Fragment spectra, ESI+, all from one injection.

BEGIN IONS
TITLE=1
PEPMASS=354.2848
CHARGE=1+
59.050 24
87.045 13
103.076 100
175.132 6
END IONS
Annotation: C17H40NO6+; most likely C17H36O6 as [M+NH4]+. No structure assigned. Likely class: Organooxygen compounds. RT 2.5 min.
Ranked candidates for C17H36O6 [M+NH4]+: 0.42 CCCCOCCOCCOCOCCOCCOCCCC; 0.58 not listed

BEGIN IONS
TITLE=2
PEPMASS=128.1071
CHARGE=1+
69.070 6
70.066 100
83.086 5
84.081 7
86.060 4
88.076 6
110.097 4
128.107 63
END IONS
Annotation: The ion is C7H14NO+. RT 2.5 min.

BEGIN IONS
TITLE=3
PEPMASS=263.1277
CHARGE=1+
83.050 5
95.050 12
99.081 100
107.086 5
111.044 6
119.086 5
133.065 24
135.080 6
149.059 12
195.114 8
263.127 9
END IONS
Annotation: The ion is C15H19O4+. RT 2.5 min.

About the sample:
Sample origin: Homo sapiens
Mass spectrometer: Q-Exactive MS
Study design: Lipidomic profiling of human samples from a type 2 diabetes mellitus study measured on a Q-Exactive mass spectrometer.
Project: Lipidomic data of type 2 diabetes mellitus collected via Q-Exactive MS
Tags: metabolomics
